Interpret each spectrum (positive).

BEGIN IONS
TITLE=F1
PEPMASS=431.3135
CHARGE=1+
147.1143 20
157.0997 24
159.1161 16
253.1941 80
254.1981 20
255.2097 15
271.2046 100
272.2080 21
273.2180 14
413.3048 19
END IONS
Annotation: Ion C27H43O4+, likely [M+H]+ of C27H42O4; structure open. RT = 5.7 min.
Fragment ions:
- m/z 147.1143 C11H15+
- m/z 157.0997 C12H13+
- m/z 159.1161 C12H15+
- m/z 253.1941 C19H25+ (C8H18O4 lost)
- m/z 255.2097 C19H27+ (C8H16O4 lost)
- m/z 271.2046 C19H27O+ (C8H16O3 lost)
- m/z 273.2180 C19H29O+ (C8H14O3 lost)
- m/z 413.3048 C27H41O3+ (H2O lost)

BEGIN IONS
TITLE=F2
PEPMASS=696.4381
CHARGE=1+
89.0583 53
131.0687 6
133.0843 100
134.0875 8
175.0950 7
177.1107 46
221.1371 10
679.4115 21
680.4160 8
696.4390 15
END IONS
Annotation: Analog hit: HO-PEG13-OH | OCCOCCOCCOCCOCCOCCOCCOCCOCCOCCOCCOCCOCCO | [M+NH4]+ | delta +88.0524 | +C4H8O2. So [M+NH4]+ of C30H62O16. The link is tentative. RT = 3.2 min.
Fragment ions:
- m/z 89.0583 C4H9O2+
- m/z 133.0843 C6H13O3+
- m/z 175.0950 C8H15O4+
- m/z 177.1107 C8H17O4+
- m/z 221.1371 C10H21O5+

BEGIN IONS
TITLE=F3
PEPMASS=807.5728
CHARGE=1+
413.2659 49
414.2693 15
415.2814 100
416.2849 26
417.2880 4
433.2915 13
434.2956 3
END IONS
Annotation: Ion formula C48H80NaO8+; adduct and structure open. Likely class: Steroids and steroid derivatives. RT = 5.2 min

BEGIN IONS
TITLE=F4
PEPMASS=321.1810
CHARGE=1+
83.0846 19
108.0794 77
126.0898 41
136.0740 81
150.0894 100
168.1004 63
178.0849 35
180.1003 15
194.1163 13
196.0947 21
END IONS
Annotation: Ion C17H25N2O4+, likely [M+H]+ of C17H24N2O4; structure open. RT = 3.5 min.
Fragment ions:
- m/z 83.0846 C6H11+
- m/z 108.0794 C7H10N+
- m/z 126.0898 C7H12NO+ (C10H13NO3 lost)
- m/z 136.0740 C8H10NO+ (C9H15NO3 lost)
- m/z 150.0894 C9H12NO+ (C8H13NO3 lost)
- m/z 168.1004 C9H14NO2+ (C8H11NO2 lost)
- m/z 178.0849 C10H12NO2+ (C7H13NO2 lost)
- m/z 180.1003 C10H14NO2+ (C7H11NO2 lost)
- m/z 194.1163 C11H16NO2+ (C6H9NO2 lost)
- m/z 196.0947 C10H14NO3+ (C7H11NO lost)

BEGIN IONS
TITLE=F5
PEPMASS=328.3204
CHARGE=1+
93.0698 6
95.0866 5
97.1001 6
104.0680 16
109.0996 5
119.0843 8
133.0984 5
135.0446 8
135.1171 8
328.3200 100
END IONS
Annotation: Ion formula C20H42NO2+; adduct and structure open. RT = 5.7 min.
Fragment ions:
- m/z 93.0698 C7H9+
- m/z 97.1001 C7H13+
- m/z 104.0680 C4H10NO2+
- m/z 109.0996 C8H13+
- m/z 119.0843 C9H11+
- m/z 133.0984 C10H13+ (C10H29NO2 lost)
- m/z 135.1171 C10H15+ (C10H27NO2 lost)
- m/z 328.3200 C20H42NO2+ (precursor)

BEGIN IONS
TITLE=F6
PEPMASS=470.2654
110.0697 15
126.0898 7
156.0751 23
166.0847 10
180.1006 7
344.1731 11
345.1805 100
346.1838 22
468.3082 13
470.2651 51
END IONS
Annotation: Not annotated. RT = 3.5 min

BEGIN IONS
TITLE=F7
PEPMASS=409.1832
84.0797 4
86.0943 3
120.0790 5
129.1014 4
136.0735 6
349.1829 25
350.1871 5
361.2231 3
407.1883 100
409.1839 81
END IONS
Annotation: Unknown. RT = 2.7 min

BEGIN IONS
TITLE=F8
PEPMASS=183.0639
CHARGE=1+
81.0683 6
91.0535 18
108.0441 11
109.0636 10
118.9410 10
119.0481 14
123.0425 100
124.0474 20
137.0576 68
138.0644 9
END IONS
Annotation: Ion C9H11O4+, likely [M+H]+ of C9H10O4; structure open. RT = 1.2 min.
Structure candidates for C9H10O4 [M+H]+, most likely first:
- 3,5-Dihydroxyphenylpropionoic acid, O=C(O)CCc1cc(O)cc(O)c1 (29%)
- O=C(O)CCC1=CC(=O)C(O)C=C1 (in silico) (3%)
- Hydroxyphenyllactic acid, O=C(O)C(O)Cc1ccc(O)cc1 (3%)
- other (65%)
Fragment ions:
- m/z 81.0683 C6H9+ (C3H2O4 lost)
- m/z 91.0535 C7H7+ (C2H4O4 lost)
- m/z 109.0636 C7H9O+ (C2H2O3 lost)
- m/z 119.0481 C8H7O+ (CH2O2 + H2O lost)
- m/z 123.0425 C7H7O2+ (C2H4O2 lost)
- m/z 137.0576 C8H9O2+ (CH2O2 lost)

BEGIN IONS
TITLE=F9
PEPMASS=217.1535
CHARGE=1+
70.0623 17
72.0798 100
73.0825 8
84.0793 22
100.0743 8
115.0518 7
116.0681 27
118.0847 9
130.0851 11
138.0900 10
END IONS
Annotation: Ion C10H21N2O3+, likely [M+H]+ of C10H20N2O3; structure open. RT = 0.4 min.
Fragment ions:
- m/z 72.0798 C4H10N+ (C6H11NO3 lost)
- m/z 84.0793 C5H10N+ (C5H11NO3 lost)
- m/z 100.0743 C5H10NO+ (C5H11NO2 lost)
- m/z 115.0518 C9H7+ (CH14N2O3 lost)
- m/z 116.0681 C5H10NO2+ (C5H11NO lost)
- m/z 118.0847 C5H12NO2+ (C5H9NO lost)
- m/z 130.0851 C6H12NO2+ (C4H9NO lost)
- m/z 138.0900 C8H12NO+ (C2H9NO2 lost)

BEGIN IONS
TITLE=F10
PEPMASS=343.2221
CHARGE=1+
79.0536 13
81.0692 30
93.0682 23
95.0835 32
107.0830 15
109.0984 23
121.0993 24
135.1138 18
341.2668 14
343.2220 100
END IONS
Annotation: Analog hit: 3Beta-Hydroxy-23,24-Bisnorchol-5-Enic Acid | CC(C(=O)O)C1CCC2C3CC=C4CC(O)CCC4(C)C3CCC12C | [M+Na]+ | delta -26.0157 | -C2H2. So [M+Na]+ of C20H32O3. Treat the relationship as a lead only. RT = 6.2 min.
Fragment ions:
- m/z 79.0536 C6H7+
- m/z 81.0692 C6H9+
- m/z 121.0993 C9H13+
- m/z 343.2220 C20H32NaO3+ (precursor)

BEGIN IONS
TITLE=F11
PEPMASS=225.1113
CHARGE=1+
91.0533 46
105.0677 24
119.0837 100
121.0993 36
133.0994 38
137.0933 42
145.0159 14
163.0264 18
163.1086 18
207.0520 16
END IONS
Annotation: Ion formula C12H17O4+; adduct and structure open. RT = 2.8 min.
Fragment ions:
- m/z 91.0533 C7H7+ (C5H10O4 lost)
- m/z 105.0677 C8H9+ (C4H8O4 lost)
- m/z 119.0837 C9H11+ (C3H6O4 lost)
- m/z 121.0993 C9H13+ (C3H4O4 lost)
- m/z 133.0994 C10H13+ (C2H4O4 lost)
- m/z 137.0933 C9H13O+ (C3H4O3 lost)
- m/z 163.1086 C11H15O+ (CH2O3 lost)

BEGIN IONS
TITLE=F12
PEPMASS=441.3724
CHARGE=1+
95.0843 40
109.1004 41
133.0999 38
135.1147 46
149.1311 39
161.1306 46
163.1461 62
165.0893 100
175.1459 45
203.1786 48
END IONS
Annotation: Ion formula C30H49O2+; adduct and structure open. Likely class: Prenol lipids. RT = 6.1 min.
Fragment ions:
- m/z 95.0843 C7H11+
- m/z 109.1004 C8H13+
- m/z 133.0999 C10H13+
- m/z 135.1147 C10H15+
- m/z 149.1311 C11H17+
- m/z 161.1306 C12H17+
- m/z 163.1461 C12H19+
- m/z 165.0893 C10H13O2+
- m/z 175.1459 C13H19+
- m/z 203.1786 C15H23+

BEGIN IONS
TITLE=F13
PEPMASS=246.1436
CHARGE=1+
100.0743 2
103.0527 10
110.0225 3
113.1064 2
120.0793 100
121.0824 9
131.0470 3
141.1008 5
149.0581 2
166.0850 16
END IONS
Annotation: Ion C10H20N3O4+, likely [M+H]+ of C10H19N3O4; structure open. RT = 0.5 min.
Structure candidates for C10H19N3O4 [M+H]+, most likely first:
- Asn-Leu, CC(C)CC(NC(=O)C(N)CC(N)=O)C(=O)O (27%)
- other (73%)
Fragment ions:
- m/z 103.0527 C8H7+ (C2H13N3O4 lost)
- m/z 120.0793 C8H10N+ (C2H10N2O4 lost)
- m/z 141.1008 C7H13N2O+ (C3H7NO3 lost)
- m/z 166.0850 C9H12NO2+ (CH8N2O2 lost)

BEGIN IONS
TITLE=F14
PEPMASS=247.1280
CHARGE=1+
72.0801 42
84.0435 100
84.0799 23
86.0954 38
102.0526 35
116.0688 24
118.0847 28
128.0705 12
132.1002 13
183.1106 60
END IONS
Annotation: Ion C10H19N2O5+, likely [M+H]+ of C10H18N2O5; structure open. RT = 0.4 min.
Structure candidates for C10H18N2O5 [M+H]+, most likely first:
- H-glu-val-oh, CC(C)C(NC(=O)C(N)CCC(=O)O)C(=O)O (46%)
- gamma-glutamylvaline, CC(C)C(NC(=O)CCC(N)C(=O)O)C(=O)O (6%)
- other (48%)
Fragment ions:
- m/z 72.0801 C4H10N+ (C6H9NO5 lost)
- m/z 84.0435 C4H6NO+ (C6H13NO4 lost)
- m/z 84.0799 C5H10N+ (C5H9NO5 lost)
- m/z 86.0954 C5H12N+ (C5H7NO5 lost)
- m/z 102.0526 C4H8NO2+ (C6H11NO3 lost)
- m/z 116.0688 C5H10NO2+ (C5H9NO3 lost)
- m/z 118.0847 C5H12NO2+ (C5H7NO3 lost)
- m/z 128.0705 C6H10NO2+ (C4H9NO3 lost)
- m/z 132.1002 C6H14NO2+ (C4H5NO3 lost)
- m/z 183.1106 C9H15N2O2+ (CH2O2 + H2O lost)

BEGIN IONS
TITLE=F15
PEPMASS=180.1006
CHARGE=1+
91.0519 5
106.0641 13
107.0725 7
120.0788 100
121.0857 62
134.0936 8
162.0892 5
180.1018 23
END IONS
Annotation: Ion formula C10H14NO2+; adduct and structure open. RT = 3.7 min.
Fragment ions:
- m/z 91.0519 C7H7+ (C3H7NO2 lost)
- m/z 106.0641 C7H8N+ (C3H6O2 lost)
- m/z 120.0788 C8H10N+ (C2H4O2 lost)
- m/z 134.0936 C9H12N+ (CH2O2 lost)
- m/z 162.0892 C10H12NO+ (H2O lost)
- m/z 180.1018 C10H14NO2+ (precursor)

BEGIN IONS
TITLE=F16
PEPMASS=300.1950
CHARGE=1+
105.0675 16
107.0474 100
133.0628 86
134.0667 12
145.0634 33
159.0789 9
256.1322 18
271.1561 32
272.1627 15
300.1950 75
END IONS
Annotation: Ion formula C19H26NO2+; adduct and structure open. RT = 3.9 min.
Fragment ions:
- m/z 105.0675 C8H9+ (C11H17NO2 lost)
- m/z 107.0474 C7H7O+ (C12H19NO lost)
- m/z 133.0628 C9H9O+ (C10H17NO lost)
- m/z 145.0634 C10H9O+ (C9H17NO lost)
- m/z 159.0789 C11H11O+ (C8H15NO lost)
- m/z 256.1322 C16H18NO2+ (C3H8 lost)
- m/z 272.1627 C17H22NO2+ (C2H4 lost)
- m/z 300.1950 C19H26NO2+ (precursor)

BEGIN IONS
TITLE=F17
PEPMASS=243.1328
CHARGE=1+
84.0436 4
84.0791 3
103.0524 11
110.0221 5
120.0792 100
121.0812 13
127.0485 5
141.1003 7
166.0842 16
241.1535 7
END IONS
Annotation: Ion formula C11H19N2O4+; adduct and structure open. Likely class: Carboxylic acids and derivatives. RT = 0.6 min.
Fragment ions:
- m/z 103.0524 C8H7+ (C3H12N2O4 lost)
- m/z 110.0221 C5H4NO2+ (C6H15NO2 lost)
- m/z 120.0792 C8H10N+ (C3H9NO4 lost)
- m/z 127.0485 C5H7N2O2+ (C6H12O2 lost)
- m/z 141.1003 C7H13N2O+ (C4H6O3 lost)
- m/z 166.0842 C9H12NO2+ (C2H7NO2 lost)

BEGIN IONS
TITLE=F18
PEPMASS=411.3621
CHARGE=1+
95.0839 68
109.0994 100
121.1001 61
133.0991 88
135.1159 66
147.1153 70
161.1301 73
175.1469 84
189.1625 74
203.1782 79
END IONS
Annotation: Ion C29H47O+, likely [M+H]+ of C29H46O; structure open. Likely class: Prenol lipids. RT = 6.7 min.
Structure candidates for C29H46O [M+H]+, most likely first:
- CC1(C)CCC2CCC3(C)C(=CCC4C5(C)CCC(=O)C(C)(C)C5CCC43C)C2C1 (29%)
- CC1CCC2(C)CCC3(C)C(=CCC4C5(C)CCC(=O)C(C)C5CCC43C)C2C1C (3%)
- other (68%)
Fragment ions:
- m/z 95.0839 C7H11+
- m/z 109.0994 C8H13+
- m/z 121.1001 C9H13+
- m/z 133.0991 C10H13+
- m/z 135.1159 C10H15+
- m/z 147.1153 C11H15+
- m/z 161.1301 C12H17+
- m/z 175.1469 C13H19+
- m/z 189.1625 C14H21+
- m/z 203.1782 C15H23+

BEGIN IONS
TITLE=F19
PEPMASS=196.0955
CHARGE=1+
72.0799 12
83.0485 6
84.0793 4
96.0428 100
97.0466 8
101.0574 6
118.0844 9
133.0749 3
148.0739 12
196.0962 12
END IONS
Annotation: Ion formula C10H14NO3+; adduct and structure open. RT = 0.3 min.
Fragment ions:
- m/z 72.0799 C4H10N+ (C6H4O3 lost)
- m/z 83.0485 C5H7O+ (C5H7NO2 lost)
- m/z 84.0793 C5H10N+ (C5H4O3 lost)
- m/z 96.0428 C5H6NO+ (C5H8O2 lost)
- m/z 101.0574 C5H9O2+ (C5H5NO lost)
- m/z 148.0739 C9H10NO+ (CH4O2 lost)
- m/z 196.0962 C10H14NO3+ (precursor)

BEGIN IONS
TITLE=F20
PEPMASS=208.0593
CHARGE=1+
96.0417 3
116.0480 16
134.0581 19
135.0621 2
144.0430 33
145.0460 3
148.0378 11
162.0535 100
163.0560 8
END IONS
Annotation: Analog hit: 2-oxo-1,2,3,4-tetrahydroquinoline-4-carboxylic acid | O=C1CC(C(=O)O)c2ccccc2N1 | [M+H]+ | delta +15.9949 | +O. That gives C10H9NO4 ([M+H]+). Probably an extra oxygen (hydroxylated or oxidized form); the site is not known. The link is tentative. RT = 1.6 min.
Fragment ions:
- m/z 134.0581 C8H8NO+ (C2H2O3 lost)
- m/z 144.0430 C9H6NO+ (CH2O2 + H2O lost)
- m/z 148.0378 C8H6NO2+ (C2H4O2 lost)
- m/z 162.0535 C9H8NO2+ (CH2O2 lost)

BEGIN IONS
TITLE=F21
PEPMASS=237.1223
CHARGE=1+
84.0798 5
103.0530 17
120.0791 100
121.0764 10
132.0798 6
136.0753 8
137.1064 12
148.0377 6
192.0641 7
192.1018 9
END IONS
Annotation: Ion C12H17N2O3+, likely [M+H]+ of C12H16N2O3; structure open. RT = 0.7 min.
Fragment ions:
- m/z 84.0798 C5H10N+ (C7H7NO3 lost)
- m/z 103.0530 C8H7+ (C4H10N2O3 lost)
- m/z 120.0791 C8H10N+ (C4H7NO3 lost)
- m/z 121.0764 C7H9N2+ (C5H8O3 lost)
- m/z 132.0798 C9H10N+ (C3H7NO3 lost)
- m/z 136.0753 C8H10NO+ (C4H7NO2 lost)
- m/z 137.1064 C8H13N2+ (C4H4O3 lost)
- m/z 148.0377 C8H6NO2+ (C4H11NO lost)
- m/z 192.0641 C10H10NO3+ (C2H7N lost)
- m/z 192.1018 C11H14NO2+ (CH3NO lost)

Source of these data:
Organism: Homo sapiens
MS platform: maXis
Study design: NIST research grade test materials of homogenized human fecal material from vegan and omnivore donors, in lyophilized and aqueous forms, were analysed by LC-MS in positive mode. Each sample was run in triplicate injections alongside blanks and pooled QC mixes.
Run details: material: homogenized human fecal material; method: positive polarity, maXis Q-TOF
Title: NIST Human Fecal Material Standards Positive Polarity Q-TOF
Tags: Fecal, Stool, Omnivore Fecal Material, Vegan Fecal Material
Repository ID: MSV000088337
